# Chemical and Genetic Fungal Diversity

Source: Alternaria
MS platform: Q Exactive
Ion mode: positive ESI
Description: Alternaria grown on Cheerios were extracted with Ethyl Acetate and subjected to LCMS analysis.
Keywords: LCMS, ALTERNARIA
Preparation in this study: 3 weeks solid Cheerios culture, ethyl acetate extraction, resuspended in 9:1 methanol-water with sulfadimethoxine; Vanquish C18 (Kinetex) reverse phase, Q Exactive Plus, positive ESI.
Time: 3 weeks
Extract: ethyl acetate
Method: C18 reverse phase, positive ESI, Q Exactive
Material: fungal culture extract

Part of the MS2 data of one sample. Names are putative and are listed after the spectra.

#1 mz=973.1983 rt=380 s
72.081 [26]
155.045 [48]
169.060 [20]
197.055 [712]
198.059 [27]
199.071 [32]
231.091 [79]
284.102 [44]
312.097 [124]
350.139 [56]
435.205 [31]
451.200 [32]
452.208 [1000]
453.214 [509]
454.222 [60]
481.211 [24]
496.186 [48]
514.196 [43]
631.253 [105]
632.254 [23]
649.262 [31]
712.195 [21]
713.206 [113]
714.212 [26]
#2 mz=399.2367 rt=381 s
55.054 [212] "C4H7+"
57.070 [205] "C4H9+"
69.070 [419] "C5H9+"
71.085 [94] "C5H11+"
75.044 [146] "C3H7O2+"
81.070 [143] "C6H9+"
83.085 [249] "C6H11+"
85.028 [156] "C4H5O2+"
95.013 [253] "C5H3O2+"
95.085 [166] "C7H11+"
97.101 [858] "C7H13+"
107.085 [119] "C8H11+"
109.101 [207] "C8H13+"
111.007 [292] "C5H3O3+"
111.117 [112] "C8H15+"
121.101 [82]
123.117 [89] "C9H15+"
129.018 [1000] "C5H5O4+"
135.117 [125] "C10H15+"
136.075 [98]
141.018 [155] "C6H5O4+"
145.101 [87] "C11H13+"
149.132 [104] "C11H17+"
159.029 [82] "C6H7O5+"
196.097 [103]
200.092 [82]
201.163 [264] "C15H21+"
399.236 [552] "C21H35O7+ (precursor)"
#3 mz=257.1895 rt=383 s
83.085 [55] "C6H11+"
95.085 [96] "C7H11+"
107.085 [115] "C8H11+"
109.101 [384] "C8H13+"
111.080 [60] "C7H11O+"
119.085 [133] "C9H11+"
121.101 [153]
133.101 [115] "C10H13+"
135.080 [63] "C9H11O+"
135.117 [80] "C10H15+"
137.096 [146] "C9H13O+"
145.101 [95] "C11H13+"
147.117 [835] "C11H15+"
149.096 [61] "C10H13O+"
149.132 [62] "C11H17+"
159.117 [73] "C12H15+ (loss of C6H10O)"
167.143 [59] "C11H19O+ (loss of C7H6)"
173.132 [80] "C13H17+ (loss of C5H8O)"
175.111 [139] "C12H15O+ (loss of C6H10)"
183.116 [58] "C14H15+ (loss of C4H10O)"
187.112 [75] "C13H15O+ (loss of C5H10)"
187.148 [81] "C14H19+ (loss of C4H6O)"
197.132 [127] "C15H17+ (loss of C3H8O)"
199.148 [71] "C15H19+ (loss of C3H6O)"
201.127 [80] "C14H17O+ (loss of C4H8)"
229.195 [69] "C17H25+ (loss of CO)"
239.179 [285] "C18H23+ (loss of H2O)"
257.189 [1000] "C18H25O+ (precursor)"
#4 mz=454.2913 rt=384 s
57.070 [82] "C4H9+"
62.060 [216] "C2H8NO+"
67.054 [31]
69.070 [61] "C5H9+"
71.085 [74] "C5H11+"
81.070 [69] "C6H9+"
83.085 [52] "C6H11+"
85.101 [58] "C6H13+"
95.049 [43] "C6H7O+"
95.085 [90] "C7H11+"
97.101 [26]
107.086 [24]
109.101 [54] "C8H13+"
121.101 [29]
123.117 [40]
133.101 [20]
135.117 [27]
149.132 [21]
154.050 [30]
155.010 [54] "C3H8O5P+"
189.127 [22]
216.062 [24]
282.279 [90] "C18H36NO+"
313.273 [1000] "C19H37O3+"
314.276 [113]
393.239 [46] "C19H38O6P+ (loss of C2H7NO)"
436.283 [34]
#5 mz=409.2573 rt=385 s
67.054 [77] "C5H7+"
69.070 [113] "C5H9+"
95.085 [107] "C7H11+"
107.085 [144] "C8H11+"
109.101 [471] "C8H13+"
113.059 [152] "C6H9O2+"
119.085 [171] "C9H11+"
121.101 [398]
133.101 [135] "C10H13+"
135.117 [125] "C10H15+"
137.096 [199] "C9H13O+"
145.101 [145] "C11H13+"
147.080 [86] "C10H11O+"
147.116 [1000] "C11H15+"
148.120 [74]
149.096 [66] "C10H13O+"
149.132 [147] "C11H17+"
159.117 [155] "C12H15+"
161.132 [289] "C12H17+"
173.132 [182] "C13H17+"
177.127 [107] "C12H17O+"
187.148 [360] "C14H19+"
197.132 [76] "C15H17+"
201.163 [121] "C15H21+"
229.195 [465] "C17H25+"
239.179 [163]
257.189 [289] "C18H25O+"
275.200 [108] "C18H27O2+"
#6 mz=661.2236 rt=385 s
69.070 [12] "C5H9+"
71.049 [11]
81.033 [12]
81.070 [27] "C6H9+"
93.070 [12]
95.085 [15]
107.085 [13]
109.101 [13]
175.149 [11]
402.105 [12]
429.091 [16]
457.198 [17] "C27H30NaO5+"
467.184 [11] "C30H27O5+"
471.094 [19]
485.193 [69] "C28H30NaO6+"
489.114 [17] "C25H22NaO9+"
490.114 [11]
495.178 [15]
513.188 [69] "C29H30NaO7+"
514.193 [15]
523.171 [11] "C30H28NaO7+"
541.182 [31] "C30H30NaO8+"
545.213 [48] "C30H34NaO8+"
573.208 [163] "C31H34NaO9+ (loss of C3H4O3)"
574.212 [27]
601.203 [45] "C32H34NaO10+ (loss of C2H4O2)"
633.229 [22] "C33H38NaO11+ (loss of CO)"
661.223 [1000] "C34H38NaO12+ (precursor)"
#7 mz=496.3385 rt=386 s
60.081 [48] "C3H10N+"
86.096 [148] "C5H12N+"
104.107 [828] "C5H14NO+"
105.110 [22]
125.000 [51] "C2H6O4P+"
184.073 [1000] "C5H15NO4P+"
185.076 [29]
313.273 [24]
478.328 [65] "C24H49NO6P+ (loss of H2O)"
496.339 [224] "C24H51NO7P+ (precursor)"
#8 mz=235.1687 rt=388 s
57.070 [136] "C4H9+"
69.070 [9] "C5H9+"
95.085 [6]
113.059 [5]
115.075 [6]
121.101 [14]
123.044 [8]
133.101 [9] "C10H13+"
147.116 [15] "C11H15+ (loss of C4H8O2)"
161.132 [25] "C12H17+ (loss of C3H6O2)"
179.106 [203] "C11H15O2+ (loss of C4H8)"
180.110 [11]
189.163 [6]
217.085 [11]
235.169 [1000] "C15H23O2+ (precursor)"
#9 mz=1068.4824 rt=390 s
87.044 [79] "C4H7O2+"
155.070 [1000] "C8H11O3+"
156.073 [38]
173.080 [89] "C8H13O4+"
241.106 [202] "C12H17O5+"
259.117 [131] "C12H19O6+"
327.143 [73] "C16H23O7+"
345.153 [140] "C16H25O8+"
431.190 [66] "C20H31O10+"
517.226 [24]
#10 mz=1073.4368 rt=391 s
195.062 [340] "C8H12NaO4+"
213.073 [58] "C8H14NaO5+"
281.099 [733] "C12H18NaO6+"
282.102 [47]
299.109 [81] "C12H20NaO7+"
312.191 [20]
367.135 [506] "C16H24NaO8+"
368.139 [46]
385.146 [77] "C16H26NaO9+"
453.172 [316] "C20H30NaO10+"
454.175 [36]
471.182 [67] "C20H32NaO11+"
539.209 [223]
540.213 [29]
557.219 [77]
625.244 [159] "C28H42NaO14+"
626.247 [24]
643.255 [68] "C28H44NaO15+"
711.280 [106] "C32H48NaO16+"
712.282 [21]
729.292 [60] "C32H50NaO17+"
797.316 [71] "C36H54NaO18+"
815.328 [39] "C36H56NaO19+"
883.354 [44] "C40H60NaO20+"
901.364 [28]
969.392 [29]
987.403 [27]
1073.437 [1000] "C48H74NaO25+ (precursor)"
#11 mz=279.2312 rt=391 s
67.054 [716] "C5H7+"
69.070 [107] "C5H9+"
81.070 [968] "C6H9+"
83.085 [74] "C6H11+"
93.070 [89] "C7H9+"
95.085 [1000] "C7H11+"
97.101 [51] "C7H13+"
107.085 [84] "C8H11+"
109.101 [399] "C8H13+"
121.101 [99]
123.117 [275] "C9H15+"
131.085 [63] "C10H11+"
135.117 [104] "C10H15+"
137.132 [222] "C10H17+"
147.117 [57] "C11H15+"
149.023 [70]
149.132 [71] "C11H17+"
151.148 [83] "C11H19+"
159.117 [64]
173.132 [134]
187.148 [57]
195.138 [60] "C12H19O2+ (loss of C6H12)"
209.153 [76] "C13H21O2+ (loss of C5H10)"
223.169 [53] "C14H23O2+ (loss of C4H8)"
237.175 [99]
243.210 [52] "C18H27+ (loss of 2 H2O)"
261.221 [57] "C18H29O+ (loss of H2O)"
279.231 [473] "C18H31O2+ (precursor)"
#12 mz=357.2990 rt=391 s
55.054 [222] "C4H7+"
57.070 [324] "C4H9+"
67.054 [388] "C5H7+"
69.070 [603] "C5H9+"
71.085 [263] "C5H11+"
81.070 [712] "C6H9+"
83.085 [649] "C6H11+"
93.070 [317] "C7H9+"
95.085 [875] "C7H11+"
97.065 [386] "C6H9O+"
97.101 [486] "C7H13+"
107.085 [382] "C8H11+"
109.101 [637] "C8H13+"
111.080 [160] "C7H11O+"
111.116 [193] "C8H15+"
121.101 [1000]
123.116 [257] "C9H15+"
125.060 [200]
135.117 [803] "C10H15+"
149.132 [469] "C11H17+"
163.148 [240] "C12H19+"
170.117 [161]
177.127 [174]
214.107 [464]
247.242 [873] "C18H31+"
265.252 [940] "C18H33O+ (loss of C3H8O3)"
339.289 [757] "C21H39O3+ (loss of H2O)"
340.227 [245]
#13 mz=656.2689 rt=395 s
69.070 [140] "C5H9+"
81.070 [231] "C6H9+"
95.085 [152] "C7H11+"
109.101 [126] "C8H13+"
119.086 [135] "C9H11+"
159.117 [140] "C12H15+"
187.112 [126] "C13H15O+"
259.097 [252] "C15H15O4+"
260.103 [151]
379.117 [203] "C22H19O6+"
389.139 [195] "C24H21O5+"
405.131 [192]
407.111 [217] "C23H19O7+"
423.144 [140] "C24H23O7+"
445.157 [200] "C19H27NO11+•"
449.121 [134] "C25H21O8+"
455.183 [160]
473.195 [372] "C29H29O6+"
483.178 [160]
491.206 [380] "C29H31O7+"
501.190 [621]
519.201 [821] "C30H31O8+"
520.204 [154]
537.211 [399] "C30H33O9+"
551.228 [125] "C31H35O9+"
561.213 [278]
579.221 [1000] "C32H35O10+ (loss of C2H7NO2)"
580.225 [224]
#14 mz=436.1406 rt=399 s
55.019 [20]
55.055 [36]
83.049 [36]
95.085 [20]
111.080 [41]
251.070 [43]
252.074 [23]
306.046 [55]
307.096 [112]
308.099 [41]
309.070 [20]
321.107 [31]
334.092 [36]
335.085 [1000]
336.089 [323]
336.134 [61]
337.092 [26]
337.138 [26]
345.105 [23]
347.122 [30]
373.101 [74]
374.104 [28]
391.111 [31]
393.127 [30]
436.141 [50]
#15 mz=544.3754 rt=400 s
60.081 [45] "C3H10N+"
86.096 [184] "C5H12N+"
104.107 [115] "C5H14NO+"
125.000 [82] "C2H6O4P+"
184.073 [1000] "C5H15NO4P+"
185.077 [28]
544.375 [302] "C29H55NO6P+ (precursor)"
#16 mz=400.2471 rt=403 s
55.054 [90]
69.070 [124]
79.054 [107] "C6H7+"
81.070 [170] "C6H9+"
83.085 [85]
84.044 [128] "C4H6NO+"
93.070 [115] "C7H9+"
95.085 [137] "C7H11+"
97.101 [174]
105.070 [230] "C8H9+"
107.085 [233] "C8H11+"
109.101 [129] "C8H13+"
119.085 [108] "C9H11+"
121.101 [117]
129.018 [131]
133.101 [94] "C10H13+"
145.101 [327] "C11H13+"
152.034 [88] "C7H6NO3+"
159.116 [162] "C12H15+"
178.086 [166] "C10H12NO2+"
182.081 [93] "C9H12NO3+"
188.055 [116]
196.096 [368] "C10H14NO3+"
200.091 [100]
201.163 [1000] "C15H21+"
202.167 [107]
382.235 [212]
400.245 [383] "C24H34NO4+ (precursor)"
#17 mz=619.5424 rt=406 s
69.070 [162] "C5H9+"
71.049 [185] "C4H7O+"
81.070 [719] "C6H9+"
93.070 [430] "C7H9+"
95.085 [1000] "C7H11+"
105.070 [218] "C8H9+"
107.085 [598] "C8H11+"
109.101 [990] "C8H13+"
119.085 [361] "C9H11+"
121.101 [851]
123.117 [542] "C9H15+"
127.111 [317] "C8H15O+"
133.101 [413] "C10H13+"
135.117 [774] "C10H15+"
147.116 [406] "C11H15+"
149.132 [604] "C11H17+"
153.127 [304] "C10H17O+"
159.116 [223] "C12H15+"
161.132 [428] "C12H17+"
163.148 [463] "C12H19+"
173.132 [232] "C13H17+"
175.148 [316] "C13H19+"
177.163 [244] "C13H21+"
187.148 [179] "C14H19+"
189.163 [358] "C14H21+"
203.179 [273] "C15H23+"
217.195 [164] "C16H25+"
619.543 [187] "C43H71O2+ (precursor)"
#18 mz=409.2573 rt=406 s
69.033 [94] "C4H5O+"
69.070 [149] "C5H9+"
81.070 [76] "C6H9+"
95.085 [114] "C7H11+"
107.085 [234] "C8H11+"
109.065 [88] "C7H9O+"
109.101 [439] "C8H13+"
113.059 [200] "C6H9O2+"
119.085 [204] "C9H11+"
121.101 [547]
133.101 [154] "C10H13+"
135.080 [104] "C9H11O+"
135.117 [185] "C10H15+"
137.096 [198] "C9H13O+"
145.101 [156] "C11H13+"
147.116 [1000] "C11H15+"
149.096 [115] "C10H13O+"
149.132 [285] "C11H17+"
159.116 [218] "C12H15+"
161.132 [348] "C12H17+"
173.132 [191] "C13H17+"
177.127 [273] "C12H17O+"
187.148 [347] "C14H19+"
201.163 [149] "C15H21+"
229.195 [457] "C17H25+"
239.179 [171]
257.190 [300] "C18H25O+"
275.200 [110] "C18H27O2+"
#19 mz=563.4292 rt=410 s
57.070 [284] "C4H9+"
69.070 [539] "C5H9+"
71.085 [229] "C5H11+"
72.081 [205]
81.070 [203] "C6H9+"
83.085 [283] "C6H11+"
95.085 [283] "C7H11+"
97.101 [223] "C7H13+"
107.085 [446] "C8H11+"
109.101 [450] "C8H13+"
113.060 [278] "C6H9O2+"
119.085 [236] "C9H11+"
121.101 [955]
123.117 [424] "C9H15+"
133.101 [284] "C10H13+"
135.080 [190] "C9H11O+"
135.117 [361] "C10H15+"
147.117 [392] "C11H15+"
149.096 [235] "C10H13O+"
149.132 [677] "C11H17+"
159.117 [490] "C12H15+"
161.132 [349] "C12H17+"
173.132 [308] "C13H17+"
175.148 [181] "C13H19+"
177.127 [1000] "C12H17O+"
187.148 [242] "C14H19+"
315.303 [313] "C23H39+"
411.361 [267] "C29H47O+"
#20 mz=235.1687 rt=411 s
57.070 [114] "C4H9+"
69.070 [11] "C5H9+"
81.033 [6]
81.070 [20] "C6H9+"
83.085 [6]
93.070 [6]
95.085 [29] "C7H11+"
105.070 [7]
107.085 [9] "C8H11+"
109.101 [23] "C8H13+"
121.101 [14]
123.044 [10] "C7H7O2+"
123.117 [35] "C9H15+"
133.101 [9] "C10H13+"
147.117 [7]
161.096 [11] "C11H13O+ (loss of C4H10O)"
161.132 [10] "C12H17+ (loss of C3H6O2)"
165.054 [14]
175.075 [20]
179.106 [167] "C11H15O2+ (loss of C4H8)"
180.110 [10]
185.059 [7]
189.091 [24]
191.070 [24]
193.158 [10] "C13H21O+ (loss of C2H2O)"
195.065 [7]
217.085 [61]
235.169 [1000] "C15H23O2+ (precursor)"
#21 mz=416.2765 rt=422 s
58.065 [98] "C3H8N+"
67.054 [103] "C5H7+"
69.070 [151] "C5H9+"
81.070 [289] "C6H9+"
83.085 [128] "C6H11+"
95.085 [355] "C7H11+"
97.101 [112] "C7H13+"
107.085 [123] "C8H11+"
109.101 [265] "C8H13+"
119.085 [167] "C9H11+"
121.101 [133]
123.117 [117] "C9H15+"
135.117 [107] "C10H15+"
147.116 [115] "C11H15+"
155.010 [282]
156.102 [246] "C8H14NO2+"
161.132 [236] "C12H17+"
163.148 [133] "C12H19+"
168.101 [220] "C9H14NO2+"
200.091 [748] "C9H14NO4+"
263.237 [128] "C18H31O+"
326.210 [154] "C21H28NO2+ (loss of C4H10O2)"
344.221 [139] "C21H30NO3+ (loss of C4H8O)"
380.258 [179] "C25H34NO2+ (loss of 2 H2O)"
385.201 [99]
398.268 [1000] "C25H36NO3+ (loss of H2O)"
399.271 [208]
416.279 [153] "C25H38NO4+ (precursor)"
#22 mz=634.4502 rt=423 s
57.070 [174] "C4H9+"
67.054 [57]
71.085 [406] "C5H11+"
72.081 [49]
81.070 [86]
85.101 [227] "C6H13+"
87.044 [193] "C4H7O2+"
89.060 [1000] "C4H9O2+"
93.070 [64] "C7H9+"
95.085 [88]
107.085 [56]
109.101 [108]
119.085 [49] "C9H11+"
121.065 [171] "C8H9O+"
121.101 [68]
131.070 [74] "C6H11O3+"
133.086 [731] "C6H13O3+"
147.080 [102] "C10H11O+"
165.091 [122] "C10H13O2+"
177.112 [235] "C8H17O4+"
199.144 [78]
209.117 [51] "C12H17O3+"
247.205 [243] "C17H27O+"
291.231 [329] "C19H31O2+"
335.257 [91] "C21H35O3+"
491.284 [60] "C24H43O10+"
617.422 [146]
634.455 [75] "C33H64NO10+ (precursor)"

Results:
1 (973.1983): No annotation.
2 (399.2367): Best ion formula, uncertain: C21H35O7+. (p = 0.79)
3 (257.1895): Ion formula C18H25O+; adduct and structure open. Co-elutes with 5, which gives this ion as a fragment: possibly formed in the source.
4 (454.2913): [M+H]+ of LPE 16:0, C21H44NO7P (rule-based lipid annotation). Branching and the place of the chain on the backbone are not determined.
5 (409.2573): C23H37O6+; most likely C23H36O6 as [M+H]+. No structure assigned. (p = 0.97)
6 (661.2236): C34H38O12, [M+Na]+: CC(=O)OC1(C)C(=O)C2=COC3(C=C2C(=C2C(=O)C(C)(OC(C)=O)C(=O)C4=COC5(CCCC(C)O5)CC42)C1=O)CCCC(C)O3 or an isomer (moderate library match).
7 (496.3385): LPC 16:0, C24H50NO7P, [M+H]+; lysophosphatidylcholine by its class-specific fragments.
8 (235.1687): Ion formula C15H23O2+; adduct and structure open. (p = 1.00)
9 (1068.4824): C48H78NO25+; most likely C48H74O25 as [M+NH4]+. No structure assigned. Class: Carboxylic acids and derivatives.
Ranked candidates for C48H74O25 [M+NH4]+: CC(O)CC(=O)OC(C)CC(=O)OC(C)CC(=O)OC(C)CC(=O)OC(C)CC(=O)OC(C)CC(=O)OC(C)CC(=O)OC(C)CC(=O)OC(C)CC(=O)OC(C)CC(=O)OC(C)CC(=O)OC(C)CC(=O)O (in silico): 0.21; not listed: 0.79
10 (1073.4368): C48H74NaO25+; most likely C48H74O25 as [M+Na]+. No structure assigned. Class: Carboxylic acids and derivatives.
Ranked candidates for C48H74O25 [M+Na]+: CC(O)CC(=O)OC(C)CC(=O)OC(C)CC(=O)OC(C)CC(=O)OC(C)CC(=O)OC(C)CC(=O)OC(C)CC(=O)OC(C)CC(=O)OC(C)CC(=O)OC(C)CC(=O)OC(C)CC(=O)OC(C)CC(=O)O (in silico): 0.22; not listed: 0.78
11 (279.2312): Ion formula C18H31O2+; adduct and structure open. Class: Fatty Acyls.
12 (357.2990): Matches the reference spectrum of MG 18:1: C21H40O4, ion [M+H]+. Class: monoacylglycerol.
13 (656.2689): Ion formula C34H42NO12+; adduct and structure open.
14 (436.1406): No annotation.
15 (544.3754): Ion formula C29H55NO6P+; adduct and structure open.
Ranked candidates for C29H55NO6P [M]+: CC1CC=CCCC=CCCCCCCCCCCCCC(OP(=O)(O)OCC[N+](C)(C)C)CC(=O)O1: 0.11; not listed: 0.89
16 (400.2471): Tentative: Altersetin (C24H33NO4, [M+H]+), N1=C(O)C(=C(O)C2(C)C(C=CC=CC)C=CC3CC(C)CCC32)C(=O)C1C(C)O, or a close isomer. Ambiguous: CC=CC=CC1C=CC2CC(C)CCC2C1(C)C(=O)c1c(O)[nH]c(C(C)O)c1O fits too. (Organoheterocyclic compounds > Pyrrolines)
17 (619.5424): Precursor ion composition C43H71O2+; no structure assigned.
18 (409.2573): C23H37O6+; most likely C23H36O6 as [M+H]+. No structure assigned.
19 (563.4292): Best ion formula, uncertain: C34H59O6+.
20 (235.1687): C15H23O2+; most likely C15H22O2 as [M+H]+. No structure assigned.
Ranked candidates for C15H22O2 [M+H]+: 3,5-Ditert-butyl-4-hydroxybenzaldehyde, CC(C)(C)c1cc(C=O)cc(C(C)(C)C)c1O: 0.37; 3,5-Di-tert-butylsalicylaldehyde, CC(C)(C)c1cc(C=O)c(O)c(C(C)(C)C)c1: 0.19; 3,5-Di-tert-butylbenzoic acid, CC(C)(C)c1cc(C(=O)O)cc(C(C)(C)C)c1: 0.04; not listed: 0.40
21 (416.2765): C25H38NO4+; most likely C25H37NO4 as [M+H]+. No structure assigned. (p = 0.98).
Ranked candidates for C25H37NO4 [M+H]+: CC1CC(C)C2C(C=CC(C3(C)OC3C)C2C(=O)C2=C(O)C(C(C)C)N(C)C2=O)C1: 0.17; not listed: 0.83
22 (634.4502): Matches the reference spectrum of Nonoxynol-9. Formula C33H60O10, ion [M+NH4]+, structure CCCCCCCCCc1ccc(OCCOCCOCCOCCOCCOCCOCCOCCOCCO)cc1. Class: Phenol ethers.
